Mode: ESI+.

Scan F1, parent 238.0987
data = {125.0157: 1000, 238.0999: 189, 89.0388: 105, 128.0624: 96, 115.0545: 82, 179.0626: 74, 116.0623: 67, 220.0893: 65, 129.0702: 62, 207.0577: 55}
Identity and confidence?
[M+H]+, C13H16ClNO, CNC1(c2ccccc2Cl)CCCCC1=O, Ketamine [level 2]. Compound class: Benzenoids > Benzene and substituted derivatives. Eluted at 262 s. CE 53.
Annotated peaks: 238.0999: precursor | 129.0702: C10H9+ loss of C3H8ClNO | 125.0157: C7H6Cl+ chlorobenzyl | 115.0545: C9H7+ loss of C4H10ClNO | 89.0388: C7H5+ loss of C6H12ClNO

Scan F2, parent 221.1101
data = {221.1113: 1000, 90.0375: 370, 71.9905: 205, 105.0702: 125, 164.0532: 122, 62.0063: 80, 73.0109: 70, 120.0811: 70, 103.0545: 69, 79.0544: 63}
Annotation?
[M+H]+ of Xylazine (C12H16N2S); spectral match. Cc1cccc(C)c1NC1=NCCCS1. Compound class: Benzene and substituted derivatives. Eluted at 262 s. CE 53.
Annotated peaks: 221.1113: precursor | 164.0532: C9H10NS+ loss of C3H7N | 120.0811: C8H10N+ from *Nc1c(C)cccc1C | 105.0702: C8H9+ from *c1c(C)cccc1C | 103.0545: C8H7+ loss of C4H10N2S | 90.0375: C3H8NS+ loss of C9H9N | 73.0109: C3H5S+ loss of C9H12N2 | 71.9905: C2H2NS+ loss of C10H15N | 62.0063: CH4NS+ loss of C11H13N

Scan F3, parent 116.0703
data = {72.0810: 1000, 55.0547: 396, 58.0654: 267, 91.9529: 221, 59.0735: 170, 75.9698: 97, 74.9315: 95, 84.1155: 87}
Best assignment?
The ion is C5H10NO2+. Eluted at 263 s. CE 53.
Annotated peaks: 72.0810: C4H10N+ loss of CO2 | 58.0654: C3H8N+ loss of C2H2O2 | 55.0547: C4H7+ loss of CH3NO2

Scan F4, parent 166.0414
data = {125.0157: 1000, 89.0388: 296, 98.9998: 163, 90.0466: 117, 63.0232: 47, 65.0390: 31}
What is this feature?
The ion is C9H9ClN+. Class: Benzene and substituted derivatives. Eluted at 265 s. CE 53.
Annotated peaks: 125.0157: C7H6Cl+ loss of C2H3N | 98.9998: C5H4Cl+ loss of C4H5N | 90.0466: C7H6+• | 89.0388: C7H5+ loss of C2H4ClN | 63.0232: C5H3+ loss of C4H6ClN

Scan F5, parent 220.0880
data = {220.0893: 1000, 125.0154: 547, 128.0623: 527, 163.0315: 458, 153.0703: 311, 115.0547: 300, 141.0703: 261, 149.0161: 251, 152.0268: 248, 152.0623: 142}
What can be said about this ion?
The ion is C13H15ClN+. Class: Benzene and substituted derivatives. Eluted at 265 s. CE 53.
Annotated peaks: 220.0893: precursor | 163.0315: C10H8Cl+ loss of C3H7N | 152.0268: C8H7ClN+ loss of C5H8 | 149.0161: C9H6Cl+ loss of C4H9N | 141.0703: C11H9+ loss of C2H6ClN | 128.0623: C10H8+• | 125.0154: C7H6Cl+ loss of C6H9N | 115.0547: C9H7+ loss of C4H8ClN

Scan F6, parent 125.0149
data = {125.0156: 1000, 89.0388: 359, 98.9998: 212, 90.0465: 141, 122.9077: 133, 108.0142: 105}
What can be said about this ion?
The ion is C7H6Cl+. Eluted at 268 s. CE 53.
Annotated peaks: 125.0156: precursor | 98.9998: C5H4Cl+ loss of C2H2 | 90.0465: C7H6+• | 89.0388: C7H5+ loss of HCl

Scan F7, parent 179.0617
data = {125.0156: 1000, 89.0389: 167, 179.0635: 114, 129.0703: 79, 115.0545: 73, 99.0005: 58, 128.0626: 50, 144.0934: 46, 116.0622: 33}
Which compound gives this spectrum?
The ion is C11H12Cl+. Class: Benzene and substituted derivatives. Eluted at 269 s. CE 53.
Annotated peaks: 179.0635: precursor | 129.0703: C10H9+ loss of CH3Cl | 125.0156: C7H6Cl+ loss of C4H6 | 115.0545: C9H7+ loss of C2H5Cl | 99.0005: C5H4Cl+ loss of C6H8 | 89.0389: C7H5+ loss of C4H7Cl

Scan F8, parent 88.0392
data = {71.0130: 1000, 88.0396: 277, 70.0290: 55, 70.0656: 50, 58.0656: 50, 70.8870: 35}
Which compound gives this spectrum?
The ion is C3H6NO2+. Eluted at 272 s. CE 53.
Annotated peaks: 88.0396: precursor | 71.0130: C3H3O2+ loss of NH3 | 70.0290: C3H4NO+ loss of H2O

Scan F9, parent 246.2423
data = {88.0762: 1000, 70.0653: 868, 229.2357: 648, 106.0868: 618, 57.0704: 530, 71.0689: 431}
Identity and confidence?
The ion is C14H32NO2+. Eluted at 273 s. CE 53.
Annotated peaks: 57.0704: C4H9+ loss of C10H23NO2

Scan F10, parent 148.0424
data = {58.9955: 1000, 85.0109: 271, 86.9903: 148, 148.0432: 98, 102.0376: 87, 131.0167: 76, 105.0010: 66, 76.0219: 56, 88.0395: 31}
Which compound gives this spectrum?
The ion is C5H10NO2S+. Class: Carboxylic acids and derivatives. Eluted at 275 s. CE 53.
Annotated peaks: 148.0432: precursor | 131.0167: C5H7O2S+ loss of NH3 | 105.0010: C3H5O2S+ loss of C2H5N | 102.0376: C4H8NS+ loss of CH2O2 | 86.9903: C3H3OS+ loss of C2H7NO | 85.0109: C4H5S+ loss of CH5NO2 | 76.0219: C2H6NS+ loss of C3H4O2 | 58.9955: C2H3S+ loss of C3H7NO2

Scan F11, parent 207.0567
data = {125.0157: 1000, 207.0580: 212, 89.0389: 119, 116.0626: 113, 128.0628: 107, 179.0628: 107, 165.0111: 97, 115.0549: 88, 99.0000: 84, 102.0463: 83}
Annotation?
The ion is C12H12ClO+. Eluted at 276 s. CE 53.
Annotated peaks: 207.0580: precursor | 179.0628: C11H12Cl+ loss of CO | 165.0111: C9H6ClO+ loss of C3H6 | 128.0628: C10H8+• | 125.0157: C7H6Cl+ loss of C5H6O | 116.0626: C9H8+• | 115.0549: C9H7+ loss of C3H5ClO | 99.0000: C5H4Cl+ loss of C7H8O | 89.0389: C7H5+ loss of C5H7ClO

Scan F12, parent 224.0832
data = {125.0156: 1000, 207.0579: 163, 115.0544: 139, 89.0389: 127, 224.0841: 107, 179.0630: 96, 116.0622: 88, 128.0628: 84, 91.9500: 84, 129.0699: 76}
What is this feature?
The ion is C12H15ClNO+. Class: Benzene and substituted derivatives. Eluted at 279 s. CE 53.
Annotated peaks: 224.0841: precursor | 207.0579: C12H12ClO+ loss of NH3 | 179.0630: C11H12Cl+ loss of CH3NO | 129.0699: C10H9+ loss of C2H6ClNO | 125.0156: C7H6Cl+ loss of C5H9NO | 115.0544: C9H7+ loss of C3H8ClNO | 89.0389: C7H5+ loss of C5H10ClNO

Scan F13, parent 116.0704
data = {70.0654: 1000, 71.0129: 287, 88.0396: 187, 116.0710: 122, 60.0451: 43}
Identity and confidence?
The ion is C5H10NO2+. Class: Carboxylic acids and derivatives. Possibly formed in the source. Eluted at 279 s. CE 53.
Annotated peaks: 116.0710: precursor | 88.0396: C3H6NO2+ loss of C2H4 | 71.0129: C3H3O2+ loss of C2H7N | 70.0654: C4H8N+ loss of CH2O2 | 60.0451: C2H6NO+ loss of C3H4O

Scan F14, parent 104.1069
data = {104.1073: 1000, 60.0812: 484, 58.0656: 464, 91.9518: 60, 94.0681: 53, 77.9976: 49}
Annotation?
The ion is C5H14NO+. Class: Organonitrogen compounds. Eluted at 282 s. CE 53.
Annotated peaks: 104.1073: precursor | 60.0812: C3H10N+ loss of C2H4O | 58.0656: C3H8N+ loss of C2H6O

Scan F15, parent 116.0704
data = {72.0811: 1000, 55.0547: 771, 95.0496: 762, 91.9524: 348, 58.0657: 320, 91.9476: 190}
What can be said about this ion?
The ion is C5H10NO2+. Possibly formed in the source. Eluted at 282 s. CE 53.
Annotated peaks: 72.0811: C4H10N+ loss of CO2 | 58.0657: C3H8N+ loss of C2H2O2 | 55.0547: C4H7+ loss of CH3NO2

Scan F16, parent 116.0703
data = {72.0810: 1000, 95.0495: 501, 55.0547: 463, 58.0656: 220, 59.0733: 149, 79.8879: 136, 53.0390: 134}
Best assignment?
The ion is C5H10NO2+. Possibly formed in the source. Eluted at 286 s. CE 53.
Annotated peaks: 72.0810: C4H10N+ loss of CO2 | 58.0656: C3H8N+ loss of C2H2O2 | 55.0547: C4H7+ loss of CH3NO2 | 53.0390: C4H5+ loss of CH5NO2

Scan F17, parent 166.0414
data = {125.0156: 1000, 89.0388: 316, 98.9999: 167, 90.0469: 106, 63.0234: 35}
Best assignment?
The ion is C9H9ClN+. Class: Benzene and substituted derivatives. Eluted at 289 s. CE 53.
Annotated peaks: 125.0156: C7H6Cl+ loss of C2H3N | 98.9999: C5H4Cl+ loss of C4H5N | 90.0469: C7H6+• | 89.0388: C7H5+ loss of C2H4ClN

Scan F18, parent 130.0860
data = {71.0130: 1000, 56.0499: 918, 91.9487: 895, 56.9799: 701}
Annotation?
The ion is C6H12NO2+. Class: Carboxylic acids and derivatives. Eluted at 289 s. CE 53.
Candidates for C6H11NO2 [M+H]+, with the chance of each: O=C(CO)CCN1CC1 (in silico) 0.11 | other 0.89
Annotated peaks: 71.0130: C3H3O2+ loss of C3H9N | 56.0499: C3H6N+ loss of C3H6O2

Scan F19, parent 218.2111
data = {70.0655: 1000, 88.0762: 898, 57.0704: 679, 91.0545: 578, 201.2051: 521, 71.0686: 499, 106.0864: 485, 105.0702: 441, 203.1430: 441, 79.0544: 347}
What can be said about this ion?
The ion is C12H28NO2+. Eluted at 292 s. CE 53.
Annotated peaks: 79.0544: C6H7+ loss of C6H21NO2 | 57.0704: C4H9+ loss of C8H19NO2

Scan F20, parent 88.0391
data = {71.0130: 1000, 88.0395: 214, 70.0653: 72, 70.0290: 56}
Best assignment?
The ion is C3H6NO2+. Eluted at 295 s. CE 53.
Annotated peaks: 88.0395: precursor | 71.0130: C3H3O2+ loss of NH3 | 70.0290: C3H4NO+ loss of H2O

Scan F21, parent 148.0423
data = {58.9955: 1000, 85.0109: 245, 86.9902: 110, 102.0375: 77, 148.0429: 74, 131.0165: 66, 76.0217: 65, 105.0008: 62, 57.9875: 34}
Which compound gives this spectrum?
The ion is C5H10NO2S+. Class: Carboxylic acids and derivatives. Eluted at 298 s. CE 53.
Annotated peaks: 148.0429: precursor | 131.0165: C5H7O2S+ loss of NH3 | 105.0008: C3H5O2S+ loss of C2H5N | 102.0375: C4H8NS+ loss of CH2O2 | 86.9902: C3H3OS+ loss of C2H7NO | 85.0109: C4H5S+ loss of CH5NO2 | 76.0217: C2H6NS+ loss of C3H4O2 | 58.9955: C2H3S+ loss of C3H7NO2

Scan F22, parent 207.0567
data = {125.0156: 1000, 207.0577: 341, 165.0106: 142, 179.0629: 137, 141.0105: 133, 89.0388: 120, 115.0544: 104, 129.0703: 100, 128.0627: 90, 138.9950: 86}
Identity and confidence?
The ion is C12H12ClO+. Eluted at 299 s. CE 53.
Annotated peaks: 207.0577: precursor | 179.0629: C11H12Cl+ loss of CO | 165.0106: C9H6ClO+ loss of C3H6 | 141.0105: C7H6ClO+ loss of C5H6 | 138.9950: C7H4ClO+ loss of C5H8 | 129.0703: C10H9+ loss of C2H3ClO | 125.0156: C7H6Cl+ loss of C5H6O | 115.0544: C9H7+ loss of C3H5ClO | 89.0388: C7H5+ loss of C5H7ClO

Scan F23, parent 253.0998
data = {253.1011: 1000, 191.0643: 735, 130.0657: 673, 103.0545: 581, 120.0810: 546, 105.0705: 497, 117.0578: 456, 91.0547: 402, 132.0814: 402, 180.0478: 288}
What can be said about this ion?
C12H17N2O2S+; most likely C12H16N2O2S as [M+H]+. No structure assigned. Eluted at 299 s. CE 53.
Annotated peaks: 253.1011: precursor | 191.0643: C10H11N2S+ loss of C2H6O2 | 180.0478: C9H10NOS+ loss of C3H7NO | 132.0814: C9H10N+ loss of C3H7NO2S | 130.0657: C9H8N+ loss of C3H9NO2S | 120.0810: C8H10N+ loss of C4H7NO2S | 117.0578: C8H7N+• | 105.0705: C8H9+ loss of C4H8N2O2S | 103.0545: C8H7+ loss of C4H10N2O2S | 91.0547: C7H7+ loss of C5H10N2O2S

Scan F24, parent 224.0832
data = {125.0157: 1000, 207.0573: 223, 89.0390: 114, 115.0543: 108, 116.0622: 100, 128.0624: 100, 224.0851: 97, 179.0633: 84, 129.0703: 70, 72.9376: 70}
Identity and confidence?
The ion is C12H15ClNO+. Class: Benzene and substituted derivatives. Eluted at 302 s. CE 53.
Annotated peaks: 224.0851: precursor | 207.0573: C12H12ClO+ loss of NH3 | 179.0633: C11H12Cl+ loss of CH3NO | 129.0703: C10H9+ loss of C2H6ClNO | 125.0157: C7H6Cl+ loss of C5H9NO | 115.0543: C9H7+ loss of C3H8ClNO | 89.0390: C7H5+ loss of C5H10ClNO

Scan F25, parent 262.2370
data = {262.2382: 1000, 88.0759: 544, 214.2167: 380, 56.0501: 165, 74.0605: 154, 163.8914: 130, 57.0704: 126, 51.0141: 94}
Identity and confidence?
The ion is C14H32NO3+. Eluted at 305 s. CE 53.
Annotated peaks: 262.2382: precursor | 214.2167: C13H28NO+ loss of CH4O2 | 88.0759: C4H10NO+ loss of C10H22O2 | 74.0605: C3H8NO+ loss of C11H24O2 | 57.0704: C4H9+ | 56.0501: C3H6N+

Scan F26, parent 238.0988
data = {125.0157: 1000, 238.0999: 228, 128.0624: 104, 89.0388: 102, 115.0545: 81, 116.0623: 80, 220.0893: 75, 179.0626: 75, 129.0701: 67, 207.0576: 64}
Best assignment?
Putatively Ketamine (C13H16ClNO, [M+H]+): CNC1(c2ccccc2Cl)CCCCC1=O. (Benzenoids / Benzene and substituted derivatives). Eluted at 308 s. CE 53.
Annotated peaks: 238.0999: precursor | 129.0701: C10H9+ loss of C3H8ClNO | 128.0624: C10H8+• | 125.0157: C7H6Cl+ chlorobenzyl | 115.0545: C9H7+ loss of C4H10ClNO | 89.0388: C7H5+ loss of C6H12ClNO

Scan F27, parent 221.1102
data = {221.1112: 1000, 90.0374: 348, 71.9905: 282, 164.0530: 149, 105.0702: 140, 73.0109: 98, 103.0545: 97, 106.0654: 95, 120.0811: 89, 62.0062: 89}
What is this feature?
[M+H]+, C12H16N2S, Cc1cccc(C)c1NC1=NCCCS1, Xylazine [level 2]. Class: Benzene and substituted derivatives. Eluted at 308 s. CE 53.
Annotated peaks: 221.1112: precursor | 164.0530: C9H10NS+ loss of C3H7N | 120.0811: C8H10N+ from *Nc1c(C)cccc1C | 106.0654: C7H8N+ loss of C5H9NS | 105.0702: C8H9+ from *c1c(C)cccc1C | 103.0545: C8H7+ loss of C4H10N2S | 90.0374: C3H8NS+ loss of C9H9N | 73.0109: C3H5S+ loss of C9H12N2 | 71.9905: C2H2NS+ loss of C10H15N | 62.0062: CH4NS+ loss of C11H13N

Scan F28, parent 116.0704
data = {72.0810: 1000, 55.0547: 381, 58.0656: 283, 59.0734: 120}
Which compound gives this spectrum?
The ion is C5H10NO2+. Eluted at 308 s. CE 53.
Annotated peaks: 72.0810: C4H10N+ loss of CO2 | 58.0656: C3H8N+ loss of C2H2O2 | 55.0547: C4H7+ loss of CH3NO2

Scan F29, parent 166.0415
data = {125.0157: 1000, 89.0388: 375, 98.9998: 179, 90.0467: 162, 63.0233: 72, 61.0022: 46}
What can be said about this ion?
The ion is C9H9ClN+. Class: Benzene and substituted derivatives. Eluted at 312 s. CE 53.
Annotated peaks: 125.0157: C7H6Cl+ loss of C2H3N | 98.9998: C5H4Cl+ loss of C4H5N | 90.0467: C7H6+• | 89.0388: C7H5+ loss of C2H4ClN | 63.0233: C5H3+ loss of C4H6ClN

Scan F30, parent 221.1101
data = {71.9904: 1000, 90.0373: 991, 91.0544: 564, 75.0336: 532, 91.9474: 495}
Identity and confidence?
Best structure, with high confidence: Xylazine, Cc1cccc(C)c1NC1=NCCCS1 (C12H16N2S, [M+H]+). Class: Benzene and substituted derivatives. Eluted at 315 s. CE 53.
Candidates for C12H16N2S [M+H]+, with the chance of each: Xylazine, Cc1cccc(C)c1NC1=NCCCS1 0.90 | other 0.10
Annotated peaks: 91.0544: C7H7+ loss of C5H10N2S | 90.0373: C3H8NS+ loss of C9H9N | 71.9904: C2H2NS+ loss of C10H15N

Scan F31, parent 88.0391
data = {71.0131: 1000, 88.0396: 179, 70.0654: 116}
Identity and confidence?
The ion is C3H6NO2+. Eluted at 318 s. CE 53.
Annotated peaks: 88.0396: precursor | 71.0131: C3H3O2+ loss of NH3

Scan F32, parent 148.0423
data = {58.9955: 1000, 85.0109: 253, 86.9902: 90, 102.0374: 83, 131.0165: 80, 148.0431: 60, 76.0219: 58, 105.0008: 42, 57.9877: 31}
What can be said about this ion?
The ion is C5H10NO2S+. Class: Carboxylic acids and derivatives. Eluted at 321 s. CE 53.
Annotated peaks: 148.0431: precursor | 131.0165: C5H7O2S+ loss of NH3 | 105.0008: C3H5O2S+ loss of C2H5N | 102.0374: C4H8NS+ loss of CH2O2 | 86.9902: C3H3OS+ loss of C2H7NO | 85.0109: C4H5S+ loss of CH5NO2 | 76.0219: C2H6NS+ loss of C3H4O2 | 58.9955: C2H3S+ loss of C3H7NO2

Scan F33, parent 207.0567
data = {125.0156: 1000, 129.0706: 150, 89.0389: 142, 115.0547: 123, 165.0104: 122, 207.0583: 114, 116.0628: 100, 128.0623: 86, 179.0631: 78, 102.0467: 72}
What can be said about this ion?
The ion is C12H12ClO+. Eluted at 322 s. CE 53.
Candidates for C12H13ClO2 [M+H-H2O]+, with the chance of each: 2-(2-chlorophenyl)-2-hydroxycyclohexan-1-one, O=C1CCCCC1(O)c1ccccc1Cl 0.15 | other 0.85
Annotated peaks: 207.0583: precursor | 179.0631: C11H12Cl+ loss of CO | 165.0104: C9H6ClO+ loss of C3H6 | 129.0706: C10H9+ loss of C2H3ClO | 125.0156: C7H6Cl+ loss of C5H6O | 115.0547: C9H7+ loss of C3H5ClO | 89.0389: C7H5+ loss of C5H7ClO

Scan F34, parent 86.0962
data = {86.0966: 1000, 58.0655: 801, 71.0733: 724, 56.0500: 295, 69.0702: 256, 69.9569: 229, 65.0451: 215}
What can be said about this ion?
The ion is C5H12N+. Eluted at 322 s. CE 53.
Annotated peaks: 86.0966: precursor | 69.0702: C5H9+ loss of NH3 | 58.0655: C3H8N+ loss of C2H4 | 56.0500: C3H6N+ loss of C2H6

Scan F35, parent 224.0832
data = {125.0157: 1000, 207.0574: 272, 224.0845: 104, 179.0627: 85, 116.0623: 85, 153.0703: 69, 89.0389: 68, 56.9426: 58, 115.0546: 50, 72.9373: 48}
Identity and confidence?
The ion is C12H15ClNO+. Class: Benzene and substituted derivatives. Eluted at 325 s. CE 53.
Annotated peaks: 224.0845: precursor | 207.0574: C12H12ClO+ loss of NH3 | 179.0627: C11H12Cl+ loss of CH3NO | 125.0157: C7H6Cl+ loss of C5H9NO | 115.0546: C9H7+ loss of C3H8ClNO | 89.0389: C7H5+ loss of C5H10ClNO

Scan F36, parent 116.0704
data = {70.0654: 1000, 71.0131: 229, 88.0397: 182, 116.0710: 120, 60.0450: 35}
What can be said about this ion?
C5H10NO2+; most likely C5H9NO2 as [M+H]+. No structure assigned. Class: Carboxylic acids and derivatives. Eluted at 325 s. CE 53.
Candidates for C5H9NO2 [M+H]+, with the chance of each: Proline, O=C(O)C1CCCN1 0.41 | other 0.59
Annotated peaks: 116.0710: precursor | 88.0397: C3H6NO2+ loss of C2H4 | 71.0131: C3H3O2+ loss of C2H7N | 70.0654: C4H8N+ loss of CH2O2

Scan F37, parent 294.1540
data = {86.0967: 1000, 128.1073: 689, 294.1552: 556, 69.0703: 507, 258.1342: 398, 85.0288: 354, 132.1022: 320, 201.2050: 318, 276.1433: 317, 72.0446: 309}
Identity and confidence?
Ion formula probably C12H24NO7+. Eluted at 328 s. CE 53.
Annotated peaks: 294.1552: precursor | 258.1342: C12H20NO5+ loss of 2 H2O | 132.1022: C6H14NO2+ loss of C6H10O5 | 128.1073: C7H14NO+ loss of C5H10O6 | 86.0967: C5H12N+ | 85.0288: C4H5O2+ | 72.0446: C3H6NO+ | 69.0703: C5H9+

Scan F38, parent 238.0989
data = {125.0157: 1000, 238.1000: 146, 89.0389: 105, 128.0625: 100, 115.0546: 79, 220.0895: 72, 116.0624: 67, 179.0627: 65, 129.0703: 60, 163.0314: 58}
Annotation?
Putatively Ketamine (C13H16ClNO, [M+H]+): CNC1(c2ccccc2Cl)CCCCC1=O. Compound class: Benzenoids / Benzene and substituted derivatives. Eluted at 331 s. CE 53.
Annotated peaks: 238.1000: precursor | 163.0314: C10H8Cl+ loss of C3H9NO | 129.0703: C10H9+ loss of C3H8ClNO | 128.0625: C10H8+• | 125.0157: C7H6Cl+ chlorobenzyl | 115.0546: C9H7+ loss of C4H10ClNO | 89.0389: C7H5+ loss of C6H12ClNO

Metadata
Organism or sample type: Rattus norvegicus
MS platform: Thermo Q Exactive Orbitrap
Run details: dose: 15 mg/kg/day; treatment: fluoxetine; material: serum; health: control (group housed); time: 3 weeks treatment; group: Control
Title: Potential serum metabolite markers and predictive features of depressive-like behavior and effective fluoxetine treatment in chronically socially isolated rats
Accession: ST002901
